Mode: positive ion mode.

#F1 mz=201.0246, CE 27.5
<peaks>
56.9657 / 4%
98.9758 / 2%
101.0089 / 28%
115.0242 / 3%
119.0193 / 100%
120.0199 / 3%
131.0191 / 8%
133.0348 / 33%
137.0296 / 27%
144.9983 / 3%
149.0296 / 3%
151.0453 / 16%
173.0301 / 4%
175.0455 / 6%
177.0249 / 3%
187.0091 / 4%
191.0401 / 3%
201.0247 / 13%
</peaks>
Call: No annotation.

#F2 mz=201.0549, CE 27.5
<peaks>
55.0188 / 11%
67.0551 / 3%
68.9980 / 4%
81.0706 / 7%
91.0549 / 7%
103.0546 / 8% <C8H7+ loss of C4H2O3>
115.0547 / 15%
117.0703 / 31% <C9H9+ loss of C3O3>
118.9678 / 6%
127.0544 / 5%
131.0494 / 16% <C9H7O+ loss of C3H2O2>
145.0650 / 100% <C10H9O+ loss of C2O2>
155.0491 / 3%
155.0603 / 18%
159.0443 / 20% <C10H7O2+ loss of C2H2O>
173.0600 / 65% <C11H9O2+ loss of CO>
177.9804 / 5%
201.0548 / 66% <precursor>
</peaks>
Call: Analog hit: Bergaptol | O=c1ccc2c(O)c3ccoc3cc2o1 | [M+H]+ | delta -1.9793 | +CH2 -O. 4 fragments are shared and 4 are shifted. Ion C12H9O3+, neutral C12H8O3. Treat the relationship as a lead only. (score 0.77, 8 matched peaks).

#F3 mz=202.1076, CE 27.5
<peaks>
57.0708 / 17% <C4H9+>
67.0551 / 16% <C5H7+>
69.0707 / 16% <C5H9+>
70.0296 / 19% <C3H4NO+>
72.0452 / 23% <C3H6NO+>
73.0292 / 24% <C3H5O2+>
85.0656 / 14% <C5H9O+>
95.0497 / 20% <C6H7O+>
98.0243 / 43% <C4H4NO2+>
100.0399 / 15% <C4H6NO2+>
113.0603 / 12% <C6H9O2+ loss of C3H7NO2>
116.0347 / 37% <C4H6NO3+ (piece *C(=O)NCCC(=O)O)>
124.0761 / 54% <C7H10NO+ loss of C2H6O3>
142.0865 / 57% <C7H12NO2+ loss of C2H4O2>
157.0652 / 12%
160.0973 / 13% <C7H14NO3+ loss of C2H2O>
184.0974 / 42% <C9H14NO3+ loss of H2O>
202.1075 / 100% <precursor>
</peaks>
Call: C9H17NO5, seen as [M+H-H2O]+. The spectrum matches pantothenic acid, OC(C(=O)NCCC(=O)O)C(C)(C)CO (MSI level 2). Compound class: Organooxygen compounds.

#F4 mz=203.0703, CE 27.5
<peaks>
91.0548 / 8% <C7H7+>
105.0704 / 6% <C8H9+ loss of C4H2O3>
107.0496 / 10% <C7H7O+ loss of C5H4O2>
119.0859 / 6% <C9H11+ loss of C3O3>
121.0287 / 8% <C7H5O2+ loss of C5H6O>
128.0623 / 8%
129.0701 / 10% <C10H9+ loss of C2H2O3>
131.0494 / 14% <C9H7O+ loss of C3H4O2>
133.0650 / 12% <C9H9O+ loss of C3H2O2>
145.0649 / 10% <C10H9O+ loss of C2H2O2>
147.0443 / 9% <C9H7O2+ loss of C3H4O>
147.0805 / 21% <C10H11O+ loss of C2O2>
157.0650 / 100% <C11H9O+ loss of CH2O2>
160.0520 / 6%
161.0599 / 23% <C10H9O2+ loss of C2H2O>
175.0756 / 20% <C11H11O2+ loss of CO>
185.0596 / 19% <C12H9O2+ loss of H2O>
203.0704 / 28% <precursor>
</peaks>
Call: The ion is C12H11O3+. Confidence 1.00.

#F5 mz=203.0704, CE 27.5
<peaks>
56.9657 / 10%
91.0549 / 10% <C7H7+>
105.0704 / 8% <C8H9+ loss of C4H2O3>
107.0496 / 13% <C7H7O+ loss of C5H4O2>
119.0860 / 8% <C9H11+ loss of C3O3>
121.0290 / 7% <C7H5O2+ loss of C5H6O>
128.0623 / 9%
129.0702 / 15% <C10H9+ loss of C2H2O3>
131.0493 / 11% <C9H7O+ loss of C3H4O2>
133.0651 / 13% <C9H9O+ loss of C3H2O2>
147.0441 / 15% <C9H7O2+ loss of C3H4O>
147.0807 / 24% <C10H11O+ loss of C2O2>
157.0651 / 100% <C11H9O+ loss of CH2O2>
160.0525 / 7%
161.0600 / 23% <C10H9O2+ loss of C2H2O>
175.0757 / 29% <C11H11O2+ loss of CO>
185.0598 / 15% <C12H9O2+ loss of H2O>
203.0703 / 34% <precursor>
</peaks>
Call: The ion is C12H11O3+. Confidence 1.00.

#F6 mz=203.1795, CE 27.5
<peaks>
67.0551 / 29% <C5H7+>
69.0708 / 10% <C5H9+>
79.0550 / 26% <C6H7+>
81.0706 / 33% <C6H9+>
91.0548 / 96% <C7H7+>
93.0705 / 23% <C7H9+>
95.0861 / 24% <C7H11+>
105.0703 / 72% <C8H9+ loss of C7H14>
107.0859 / 17% <C8H11+ loss of C7H12>
109.1017 / 14% <C8H13+ loss of C7H10>
117.0701 / 11% <C9H9+ loss of C6H14>
119.0859 / 100% <C9H11+ loss of C6H12>
121.1015 / 19% <C9H13+ loss of C6H10>
133.1013 / 73% <C10H13+ loss of C5H10>
147.1169 / 43% <C11H15+ loss of C4H8>
161.1326 / 19% <C12H17+ loss of C3H6>
185.1328 / 14%
203.1797 / 100% <precursor>
</peaks>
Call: The ion is C15H23+. Confidence 1.00.

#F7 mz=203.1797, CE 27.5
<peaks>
67.0551 / 17% <C5H7+>
69.0707 / 9% <C5H9+>
79.0549 / 8% <C6H7+>
81.0707 / 26% <C6H9+>
91.0548 / 12% <C7H7+>
93.0705 / 18% <C7H9+>
95.0862 / 61% <C7H11+>
105.0704 / 41% <C8H9+ loss of C7H14>
107.0860 / 36% <C8H11+ loss of C7H12>
109.1017 / 39% <C8H13+ loss of C7H10>
119.0860 / 32% <C9H11+ loss of C6H12>
121.1015 / 17% <C9H13+ loss of C6H10>
123.1173 / 7% <C9H15+ loss of C6H8>
133.1014 / 23% <C10H13+ loss of C5H10>
147.1170 / 42% <C11H15+ loss of C4H8>
161.1328 / 17% <C12H17+ loss of C3H6>
175.1487 / 9% <C13H19+ loss of C2H4>
203.1798 / 100% <precursor>
</peaks>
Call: The ion is C15H23+. Confidence 1.00.

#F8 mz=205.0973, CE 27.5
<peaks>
115.0547 / 5% <C9H7+ loss of C2H6N2O2>
117.0701 / 3% <C9H9+ loss of C2H4N2O2>
118.0655 / 46% <C8H8N+ (piece *c1c[nH]c2ccccc12)>
130.0655 / 4% <C9H8N+ indolylmethyl (quinolinium)>
131.0491 / 4%
132.0442 / 4%
132.0809 / 10% <C9H10N+ (piece *Cc1c[nH]c2ccccc12)>
142.0654 / 5% <C10H8N+ loss of CH5NO2>
143.0732 / 7%
144.0809 / 20% <C10H10N+ loss of CH3NO2>
146.0602 / 100% <C9H8NO+ loss of C2H5NO>
149.0235 / 16%
159.0443 / 4%
159.0918 / 9% <C10H11N2+ tryptophan immonium>
163.0395 / 4%
170.0603 / 8% <C11H8NO+ loss of H2O + NH3>
178.0500 / 15%
188.0707 / 83% <C11H10NO2+ loss of NH3>
</peaks>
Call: Putatively Tryptophan (C11H12N2O2, [M+H]+): NC(Cc1c[nH]c2ccccc12)C(=O)O. (Organoheterocyclic compounds > Indoles and derivatives). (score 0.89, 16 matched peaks).

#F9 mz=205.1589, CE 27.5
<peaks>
67.0551 / 17% <C5H7+>
79.0549 / 23% <C6H7+>
81.0706 / 27% <C6H9+>
91.0548 / 31% <C7H7+>
93.0705 / 32% <C7H9+>
95.0861 / 25% <C7H11+>
105.0704 / 32% <C8H9+>
107.0860 / 26% <C8H11+ loss of C6H10O>
117.0703 / 20% <C9H9+ loss of C5H12O>
119.0859 / 33% <C9H11+ loss of C5H10O>
121.1015 / 27% <C9H13+ loss of C5H8O>
131.0857 / 31% <C10H11+ loss of C4H10O>
145.1014 / 33% <C11H13+ loss of C3H8O>
149.0235 / 28%
159.1169 / 17% <C12H15+ loss of C2H6O>
161.1326 / 52% <C12H17+ loss of C2H4O>
187.1483 / 66% <C14H19+ loss of H2O>
205.1589 / 100% <precursor>
</peaks>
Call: The ion is C14H21O+. Confidence 1.00.

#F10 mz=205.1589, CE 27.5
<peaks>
67.0551 / 19% <C5H7+>
79.0549 / 28% <C6H7+>
81.0706 / 27% <C6H9+>
83.0498 / 28% <C5H7O+>
91.0548 / 30% <C7H7+>
93.0704 / 32% <C7H9+>
95.0861 / 25% <C7H11+>
105.0703 / 34% <C8H9+>
107.0859 / 38% <C8H11+ loss of C6H10O>
119.0858 / 29% <C9H11+ loss of C5H10O>
121.1014 / 26% <C9H13+ loss of C5H8O>
131.0857 / 39% <C10H11+ loss of C4H10O>
145.1012 / 41% <C11H13+ loss of C3H8O>
149.0235 / 27%
159.1170 / 20% <C12H15+ loss of C2H6O>
161.1326 / 54% <C12H17+ loss of C2H4O>
187.1483 / 81% <C14H19+ loss of H2O>
205.1588 / 100% <precursor>
</peaks>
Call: The ion is C14H21O+. Confidence 1.00.

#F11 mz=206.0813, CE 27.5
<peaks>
65.0393 / 2%
67.0551 / 23% <C5H7+>
79.0549 / 5% <C6H7+>
81.0707 / 2%
82.0294 / 3%
84.0452 / 2%
94.0658 / 2%
95.0497 / 16% <C6H7O+>
96.0450 / 4% <C5H6NO+>
107.0734 / 4%
108.0812 / 20% <C7H10N+ loss of C4H2O3>
110.0605 / 7% <C6H8NO+ loss of C5H4O2>
120.0811 / 2%
122.0966 / 7% <C8H12N+ loss of C3O3>
135.0683 / 2%
150.0914 / 34% <C9H12NO+ loss of C2O2>
178.0863 / 100% <C10H12NO2+ loss of CO>
206.0813 / 65% <precursor>
</peaks>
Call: The ion is C11H12NO3+. Confidence 1.00.

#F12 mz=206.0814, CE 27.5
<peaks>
65.0394 / 3%
67.0551 / 25% <C5H7+>
79.0549 / 6% <C6H7+>
81.0707 / 3%
82.0294 / 4%
84.0452 / 2%
94.0659 / 2%
95.0498 / 16% <C6H7O+>
96.0450 / 5% <C5H6NO+>
105.0704 / 3%
107.0735 / 5%
108.0812 / 21% <C7H10N+ loss of C4H2O3>
110.0604 / 7% <C6H8NO+ loss of C5H4O2>
122.0968 / 9% <C8H12N+ loss of C3O3>
150.0269 / 2%
150.0915 / 37% <C9H12NO+ loss of C2O2>
178.0865 / 100% <C10H12NO2+ loss of CO>
206.0814 / 66% <precursor>
</peaks>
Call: The ion is C11H12NO3+. Confidence 1.00.

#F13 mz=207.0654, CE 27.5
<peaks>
67.0551 / 7% <C5H7+>
68.0584 / 4%
91.0549 / 10% <C7H7+>
95.0497 / 8% <C6H7O+>
96.0530 / 4%
105.0704 / 9% <C8H9+>
119.0496 / 11% <C8H7O+ loss of C3H4O3>
119.0859 / 8% <C9H11+ loss of C2O4>
123.0444 / 30% <C7H7O2+ loss of C4H4O2>
123.0806 / 4% <C8H11O+ loss of C3O3>
133.0650 / 8% <C9H9O+ loss of C2H2O3>
147.0442 / 100% <C9H7O2+ loss of C2H4O2>
147.0804 / 10%
149.0964 / 4%
161.0597 / 6% <C10H9O2+ loss of CH2O2>
165.0550 / 15% <C9H9O3+ loss of C2H2O>
179.0894 / 5%
207.0654 / 11% <precursor>
</peaks>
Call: The ion is C11H11O4+. Confidence 0.99.

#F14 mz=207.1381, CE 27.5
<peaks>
55.0551 / 9% <C4H7+>
67.0551 / 30% <C5H7+>
69.0708 / 9% <C5H9+>
79.0550 / 49% <C6H7+>
81.0707 / 22% <C6H9+>
91.0549 / 58% <C7H7+>
93.0705 / 100% <C7H9+>
95.0498 / 19% <C6H7O+>
95.0863 / 12% <C7H11+>
105.0704 / 27% <C8H9+>
107.0860 / 13% <C8H11+>
119.0859 / 19% <C9H11+ loss of C4H8O2>
129.0700 / 9% <C10H9+ loss of C3H10O2>
147.1170 / 59% <C11H15+ loss of C2H4O2>
161.1326 / 10% <C12H17+ loss of CH2O2>
171.1170 / 22% <C13H15+ loss of 2 H2O>
189.1279 / 13% <C13H17O+ loss of H2O>
207.1382 / 27% <precursor>
</peaks>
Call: The ion is C13H19O2+. Confidence 1.00.

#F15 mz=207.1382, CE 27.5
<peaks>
55.0552 / 9% <C4H7+>
67.0551 / 29% <C5H7+>
79.0550 / 53% <C6H7+>
81.0706 / 28% <C6H9+>
91.0549 / 59% <C7H7+>
93.0705 / 100% <C7H9+>
95.0498 / 20% <C6H7O+>
95.0861 / 9% <C7H11+>
105.0704 / 36% <C8H9+>
107.0860 / 14% <C8H11+>
119.0859 / 22% <C9H11+ loss of C4H8O2>
129.0702 / 11% <C10H9+ loss of C3H10O2>
145.1014 / 10% <C11H13+ loss of C2H6O2>
147.1170 / 68% <C11H15+ loss of C2H4O2>
161.1327 / 11% <C12H17+ loss of CH2O2>
171.1171 / 22% <C13H15+ loss of 2 H2O>
189.1277 / 14% <C13H17O+ loss of H2O>
207.1382 / 28% <precursor>
</peaks>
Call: The ion is C13H19O2+. Confidence 1.00.

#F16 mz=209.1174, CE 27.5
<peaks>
55.0552 / 21% <C4H7+>
67.0551 / 37% <C5H7+>
79.0550 / 42% <C6H7+>
81.0343 / 23% <C5H5O+>
81.0706 / 40% <C6H9+>
91.0549 / 53% <C7H7+>
93.0705 / 49% <C7H9+>
95.0498 / 27% <C6H7O+>
95.0861 / 28% <C7H11+>
107.0860 / 46% <C8H11+>
109.0652 / 29% <C7H9O+>
117.0703 / 28% <C9H9+ loss of C3H8O3>
119.0858 / 42% <C9H11+ loss of C3H6O3>
121.1016 / 28% <C9H13+ loss of C3H4O3>
131.0858 / 38% <C10H11+ loss of C2H6O3>
135.1172 / 29% <C10H15+ loss of C2H2O3>
145.1013 / 53% <C11H13+ loss of CH2O2 + H2O>
163.1120 / 100% <C11H15O+ loss of CH2O2>
</peaks>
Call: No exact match. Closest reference: FA 18:3;O2 ([M+H-H2O]+ 293.2111), shifted by -84.0939 (-C6H12). 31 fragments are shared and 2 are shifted. That gives C12H17O3+. The link is tentative.

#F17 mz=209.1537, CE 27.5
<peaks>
55.0551 / 64% <C4H7+>
67.0551 / 9% <C5H7+>
81.0707 / 10% <C6H9+>
83.0499 / 83% <C5H7O+>
83.0863 / 36% <C6H11+>
93.0705 / 9% <C7H9+>
95.0498 / 100% <C6H7O+>
99.0446 / 15% <C5H7O2+>
107.0860 / 15% <C8H11+>
109.1017 / 17% <C8H13+>
111.0809 / 10% <C7H11O+ loss of C6H10O>
123.1171 / 11% <C9H15+ loss of C4H6O2>
125.0964 / 11% <C8H13O+ loss of C5H8O>
133.1015 / 9% <C10H13+ loss of C3H8O2>
151.1120 / 34% <C10H15O+ loss of C3H6O>
153.0911 / 21% <C9H13O2+ loss of C4H8>
167.1433 / 65% <C11H19O+ loss of C2H2O>
209.1533 / 26% <precursor>
</peaks>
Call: The ion is C13H21O2+. Confidence 1.00.

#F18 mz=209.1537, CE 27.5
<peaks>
67.0552 / 2%
71.0499 / 6% <C4H7O+>
81.0706 / 2%
85.0655 / 2%
93.0706 / 3%
95.0497 / 100% <C6H7O+>
99.0446 / 19% <C5H7O2+>
105.0703 / 2%
107.0860 / 4%
109.0653 / 4%
121.1014 / 3%
133.1013 / 6% <C10H13+ loss of C3H8O2>
135.0806 / 2%
151.1119 / 3%
153.0911 / 24% <C9H13O2+ loss of C4H8>
173.1325 / 4% <C13H17+ loss of 2 H2O>
191.1428 / 6% <C13H19O+ loss of H2O>
209.1536 / 13% <precursor>
</peaks>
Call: The ion is C13H21O2+. Confidence 0.99.

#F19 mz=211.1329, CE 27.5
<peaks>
67.0551 / 20% <C5H7+>
69.0707 / 23% <C5H9+ (piece *CC=CCC)>
79.0550 / 12% <C6H7+>
81.0706 / 25% <C6H9+>
91.0549 / 28% <C7H7+>
93.0705 / 27% <C7H9+>
95.0498 / 36% <C6H7O+>
105.0704 / 33% <C8H9+>
107.0860 / 12% <C8H11+>
109.0653 / 26% <C7H9O+>
109.1016 / 18% <C8H13+>
133.1014 / 100% <C10H13+ loss of C2H6O3>
137.0963 / 14%
147.1170 / 22% <C11H15+ loss of CH2O2 + H2O>
151.1120 / 60% <C10H15O+ (piece *C1CCC(=O)C1CC=CCC)>
155.0706 / 18% <C8H11O3+ (piece *CC1C(=O)CCC1CC(=O)O)>
193.1229 / 22% <C12H17O2+ loss of H2O>
211.1333 / 15% <precursor>
</peaks>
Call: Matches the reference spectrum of Jasmonic acid. Formula C12H18O3, ion [M+H]+, structure CCC=CCC1C(=O)CCC1CC(=O)O. Belongs to Lipids and lipid-like molecules > Fatty Acyls.

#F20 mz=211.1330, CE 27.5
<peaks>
67.0551 / 13% <C5H7+>
69.0707 / 21% <C5H9+ (piece *CC=CCC)>
79.0549 / 8% <C6H7+>
81.0706 / 22% <C6H9+>
91.0549 / 23% <C7H7+>
93.0705 / 21% <C7H9+>
95.0498 / 13% <C6H7O+>
105.0704 / 31% <C8H9+>
107.0860 / 9% <C8H11+>
109.0652 / 25% <C7H9O+>
133.1014 / 100% <C10H13+ loss of C2H6O3>
137.0599 / 11% <C8H9O2+ loss of C4H10O>
147.1169 / 24% <C11H15+ loss of CH2O2 + H2O>
151.1119 / 62% <C10H15O+ (piece *C1CCC(=O)C1CC=CCC)>
155.0705 / 20% <C8H11O3+ (piece *CC1C(=O)CCC1CC(=O)O)>
175.1119 / 9% <C12H15O+ loss of 2 H2O>
193.1226 / 23% <C12H17O2+ loss of H2O>
211.1329 / 16% <precursor>
</peaks>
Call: [M+H]+ of Jasmonic acid (C12H18O3); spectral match. CCC=CCC1C(=O)CCC1CC(=O)O. (Fatty Acyls).

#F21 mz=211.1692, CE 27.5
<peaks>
55.0551 / 14% <C4H7+>
67.0551 / 28% <C5H7+>
69.0707 / 17% <C5H9+>
81.0706 / 26% <C6H9+>
93.0704 / 11% <C7H9+>
95.0861 / 40% <C7H11+>
107.0860 / 26% <C8H11+>
109.0651 / 12% <C7H9O+>
109.1015 / 100% <C8H13+>
119.0858 / 27%
123.0807 / 15% <C8H11O+ loss of C5H12O>
123.1171 / 11% <C9H15+ loss of C4H8O2>
133.1013 / 23% <C10H13+ loss of C3H10O2>
135.1169 / 64% <C10H15+ loss of C3H8O2>
137.0962 / 17% <C9H13O+ loss of C4H10O>
151.1118 / 11% <C10H15O+ loss of C3H8O>
175.1481 / 22% <C13H19+ loss of 2 H2O>
193.1588 / 18% <C13H21O+ loss of H2O>
</peaks>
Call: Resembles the [M+H-H2O]+ spectrum of 12-Hydroxy lauric acid (O=C(O)CCCCCCCCCCCO, m/z 199.1693); the precursor differs by +C. 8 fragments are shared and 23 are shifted. That gives C13H23O2+. The link is tentative.

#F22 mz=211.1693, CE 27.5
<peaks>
55.0551 / 24% <C4H7+>
67.0550 / 38% <C5H7+>
71.0499 / 37% <C4H7O+>
81.0705 / 37% <C6H9+>
93.0703 / 28% <C7H9+>
95.0497 / 79% <C6H7O+>
95.0861 / 68% <C7H11+>
99.0445 / 59% <C5H7O2+>
99.0809 / 81% <C6H11O+>
107.0863 / 28% <C8H11+>
109.1016 / 100% <C8H13+>
133.1013 / 27% <C10H13+ loss of C3H10O2>
135.1170 / 66% <C10H15+ loss of C3H8O2>
137.0961 / 52% <C9H13O+ loss of C4H10O>
155.1066 / 31% <C9H15O2+ loss of C4H8>
175.1487 / 24% <C13H19+ loss of 2 H2O>
193.1592 / 30% <C13H21O+ loss of H2O>
211.1691 / 47% <precursor>
</peaks>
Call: The ion is C13H23O2+. Confidence 0.99.

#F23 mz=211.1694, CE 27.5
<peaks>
55.0551 / 31% <C4H7+>
67.0551 / 39% <C5H7+>
71.0500 / 48% <C4H7O+>
81.0706 / 52% <C6H9+>
95.0861 / 60% <C7H11+>
107.0859 / 34% <C8H11+>
109.1016 / 92% <C8H13+>
111.0808 / 40% <C7H11O+>
119.0858 / 51%
121.1014 / 25% <C9H13+ loss of C4H10O2>
123.0809 / 47% <C8H11O+ loss of C5H12O>
123.1172 / 29% <C9H15+ loss of C4H8O2>
133.1014 / 49% <C10H13+ loss of C3H10O2>
135.1172 / 58% <C10H15+ loss of C3H8O2>
137.0963 / 100% <C9H13O+ loss of C4H10O>
175.1483 / 64% <C13H19+ loss of 2 H2O>
193.1589 / 32% <C13H21O+ loss of H2O>
211.1696 / 41% <precursor>
</peaks>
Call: The ion is C13H23O2+. Confidence 1.00.

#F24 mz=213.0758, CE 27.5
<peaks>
70.0659 / 11%
79.0550 / 13% <C6H7+>
91.0548 / 36% <C7H7+>
93.0705 / 41% <C7H9+>
95.0498 / 11% <C6H7O+>
107.0496 / 13% <C7H7O+>
119.0496 / 15% <C8H7O+ loss of C2H6O4>
121.0651 / 82% <C8H9O+ loss of C2H4O4>
125.0600 / 16% <C7H9O2+ loss of C3H4O3>
129.0703 / 15%
139.0543 / 21%
149.0599 / 100% <C9H9O2+ loss of CH2O2 + H2O>
151.0391 / 27% <C8H7O3+ loss of C2H6O2>
157.0650 / 20%
165.0550 / 10% <C9H9O3+ loss of CH4O2>
167.0707 / 12% <C9H11O3+ loss of CH2O2>
185.0598 / 29%
195.0654 / 41% <C10H11O4+ loss of H2O>
</peaks>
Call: C10H13O5+ fits the precursor and fragments; [M+H]+ of C10H12O5. Structure not assigned.

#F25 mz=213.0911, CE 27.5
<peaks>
69.0343 / 10% <C4H5O+>
79.0551 / 12% <C6H7+>
91.0548 / 37% <C7H7+>
115.0547 / 12% <C9H7+ loss of C5H6O2>
117.0702 / 12% <C9H9+ loss of C5H4O2>
128.0623 / 16% <C10H8+•>
129.0702 / 34% <C10H9+ loss of C4H4O2>
141.0699 / 11% <C11H9+ loss of C3H4O2>
142.0779 / 29% <C11H10+•>
143.0858 / 13% <C11H11+ loss of C3H2O2>
152.0621 / 19% <C12H8+•>
157.1014 / 25% <C12H13+ loss of C2O2>
165.0548 / 39%
165.0700 / 13% <C13H9+ loss of CH4O2>
167.0858 / 42% <C13H11+ loss of CH2O2>
185.0962 / 25% <C13H13O+ loss of CO>
195.0807 / 19% <C14H11O+ loss of H2O>
213.0912 / 100% <precursor>
</peaks>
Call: The ion is C14H13O2+. Confidence 1.00.

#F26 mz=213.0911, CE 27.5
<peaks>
65.0394 / 2%
69.0344 / 1%
91.0549 / 89% <C7H7+>
95.0498 / 4% <C6H7O+>
107.0497 / 9% <C7H7O+>
119.0495 / 100% <C8H7O+ loss of C6H6O>
120.0575 / 10% <C8H8O+•>
121.0287 / 1%
152.0621 / 7%
157.0653 / 3%
165.0701 / 6% <C13H9+ loss of CH4O2>
166.0782 / 2%
167.0858 / 9% <C13H11+ loss of CH2O2>
176.0617 / 2%
177.0699 / 6% <C14H9+ loss of 2 H2O>
185.0959 / 2%
195.0807 / 8% <C14H11O+ loss of H2O>
213.0912 / 21% <precursor>
</peaks>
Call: The ion is C14H13O2+. Likely class: Stilbenes. Confidence 1.00.

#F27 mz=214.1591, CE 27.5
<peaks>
91.0546 / 1%
94.0659 / 2% <C6H8N+>
119.0860 / 3% <C9H11+ loss of C6H9N>
131.0855 / 1%
133.1013 / 1%
137.0236 / 3%
143.0858 / 2% <C11H11+ loss of C4H9N>
156.0938 / 2%
157.1012 / 2%
158.1091 / 2%
167.0854 / 1%
171.1170 / 2% <C13H15+ loss of C2H5N>
173.1334 / 1%
182.1093 / 2%
184.1122 / 9% <C13H14N+ loss of C2H6>
198.1279 / 10% <C14H16N+ loss of CH4>
199.1357 / 41% <C14H17N+•>
214.1592 / 100% <precursor>
</peaks>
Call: Ion C15H20N+, likely [M+H]+ of C15H19N; structure open. Confidence 0.84.

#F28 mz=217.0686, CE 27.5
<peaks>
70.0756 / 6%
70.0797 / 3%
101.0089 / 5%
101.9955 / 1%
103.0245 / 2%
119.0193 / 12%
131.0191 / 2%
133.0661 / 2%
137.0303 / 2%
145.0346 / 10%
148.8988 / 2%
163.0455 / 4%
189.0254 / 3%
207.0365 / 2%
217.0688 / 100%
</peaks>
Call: Unassigned.

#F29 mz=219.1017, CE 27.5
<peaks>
65.0395 / 38% <C5H5+>
67.0551 / 40% <C5H7+>
81.0341 / 16% <C5H5O+>
91.0549 / 82% <C7H7+>
95.0497 / 100% <C6H7O+>
107.0496 / 70% <C7H7O+>
115.0546 / 14% <C9H7+>
117.0703 / 43% <C9H9+>
119.0859 / 21% <C9H11+>
129.0700 / 16% <C10H9+ loss of C3H6O3>
131.0494 / 23% <C9H7O+ loss of C4H8O2>
131.0857 / 65% <C10H11+ loss of C3H4O3>
133.1015 / 15% <C10H13+ loss of C3H2O3>
145.0648 / 17% <C10H9O+ loss of C3H6O2>
159.0806 / 72% <C11H11O+ loss of C2H4O2>
187.0757 / 39% <C12H11O2+ loss of CH4O>
203.1434 / 61%
219.1017 / 71% <precursor>
</peaks>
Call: The ion is C13H15O3+. Confidence 0.99.

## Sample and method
Species named by the depositors: Nephrolepis auriculata
Mass spectrometer: Q Exactive
Study: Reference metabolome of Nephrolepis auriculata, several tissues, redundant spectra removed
